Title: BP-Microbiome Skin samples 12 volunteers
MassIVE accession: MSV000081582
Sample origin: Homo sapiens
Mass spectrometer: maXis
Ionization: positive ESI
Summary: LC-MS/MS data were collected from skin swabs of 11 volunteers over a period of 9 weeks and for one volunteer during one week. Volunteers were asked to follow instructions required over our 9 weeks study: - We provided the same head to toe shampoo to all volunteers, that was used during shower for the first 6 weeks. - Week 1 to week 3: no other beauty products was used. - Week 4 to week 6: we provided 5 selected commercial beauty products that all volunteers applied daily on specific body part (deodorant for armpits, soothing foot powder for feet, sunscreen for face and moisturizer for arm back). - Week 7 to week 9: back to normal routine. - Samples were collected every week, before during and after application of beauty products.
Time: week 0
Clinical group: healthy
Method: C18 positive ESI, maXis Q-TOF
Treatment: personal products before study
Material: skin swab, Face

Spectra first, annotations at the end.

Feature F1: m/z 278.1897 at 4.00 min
**Strong** 278.1907 [C20H24N+ (precursor)]
**Medium** 233.1321 [C18H17+ (loss of C2H7N)], 218.1094, 205.1006 [C16H13+ (loss of C4H11N)], 191.0847 [C15H11+ (loss of C5H13N)], 117.0700 [C9H9+ (loss of C11H15N)], 105.0696 [C8H9+ (loss of C12H15N)], 91.0542 [C7H7+ (loss of C13H17N)]
**Weak** 235.7547, 234.1351, 232.1265, 217.1033, 207.1143, 206.1105, 204.0908, 203.0865, 202.0773, 193.9222, 193.0970, 192.0887, 190.0790, 183.9900, 180.0918, 179.0839 [C14H11+ (loss of C6H13N)], 178.1109, 178.0755, 165.0698 [C13H9+ (loss of C7H15N)], 157.0954, 155.0863 [C12H11+ (loss of C8H13N)], 149.0217, 136.9604, 136.1567, 129.0698 [C10H9+ (loss of C10H15N)], 106.0721, 85.0837, 76.0583
Feature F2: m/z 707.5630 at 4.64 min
**Strong** 707.5662 [C38H76N4NaO6+ (precursor)], 366.2819, 365.2742
**Medium** 705.4899, 705.3473, 695.3466, 674.2836, 649.2625, 639.7897, 637.3483, 619.8200, 533.9043, 533.3992 [C28H54N4NaO4+ (loss of C10H22O2)], 532.2474, 502.6093, 475.1800, 451.2440, 451.1596, 399.2911 [C18H40N4NaO4+], 382.2374, 374.9272, 367.2835, 366.3279, 359.9373, 307.2704, 300.3048, 275.0764, 263.2158, 262.2459, 262.2129, 241.2256 [C14H29N2O+], 240.2345, 239.0968 [C6H15N4O6+], 221.1453, 203.1399, 115.1315
Feature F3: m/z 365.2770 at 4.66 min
**Strong** 365.2772 [C19H38N2NaO3+ (precursor)], 240.2317 [C15H30NO+ (loss of C4H8NNaO2)]
**Medium** 352.6652, 349.2558, 349.1238, 323.9006, 308.2798, 307.2703 [C17H36N2NaO+ (loss of C2H2O2)], 305.2163, 305.1226, 263.2544, 263.2189, 263.0803, 262.2158, 241.2356, 233.2040, 224.0369, 200.1251 [C8H19NNaO3+ (loss of C11H19N)], 183.1768, 158.0810 [C7H12NO3+], 126.0519 [C4H9NNaO2+], 123.0773, 117.0914 [C6H13O2+]
**Weak** 345.1423, 308.1092, 298.1074, 281.1063, 261.1524, 251.0429, 234.1765, 209.0873, 208.1456, 190.0963, 165.0674, 162.0092, 113.9485
Feature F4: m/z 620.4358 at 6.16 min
**Strong** 620.4388 [C30H63NNaO10+ (precursor)], 618.4252, 617.3628, 583.4397 [C30H63O10+ (loss of NNa)], 561.3465, 481.2617, 417.1351, 381.3014, 365.1261, 355.2234, 355.1935 [C15H31O9+], 352.2585, 323.2206, 321.2391, 309.2794 [C20H37O2+], 302.0228, 268.1149, 267.2465, 251.0745, 239.1491 [C10H23O6+], 233.1889, 221.1394 [C10H21O5+], 211.1316, 209.1564, 209.1047, 193.1177, 177.1097, 171.1006 [C9H15O3+], 165.0930, 164.9602, 149.0971 [C10H13O+], 133.0853 [C6H13O3+], 122.0605 [C7H8NO+], 121.0633, 91.0527, 89.0606 [C4H9O2+]

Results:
F1 (278.1897): The ion is C20H24N+. Likely class: Dibenzocycloheptenes.
F2 (707.5630): [2M+Na]+ of C19H38N2O3: Lauramidopropyl betaine, CCCCCCCCCCCC(=O)NCCC[N+](C)(C)CC(=O)[O-], or an isomer much like it. This ion alone may not settle the call. Estimated probability 0.93.
F3 (365.2770): [M+Na]+ of C19H38N2O3: Lauramidopropyl betaine, CCCCCCCCCCCC(=O)NCCC[N+](C)(C)CC(=O)[O-], or an isomer much like it. Estimated probability 1.00.
Candidates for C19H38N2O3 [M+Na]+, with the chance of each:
  Lauramidopropyl betaine, CCCCCCCCCCCC(=O)NCCC[N+](C)(C)CC(=O)[O-] 1.00
  other 0.00
F4 (620.4358): The ion is C30H63NNaO10+. This ion alone may not settle the call.
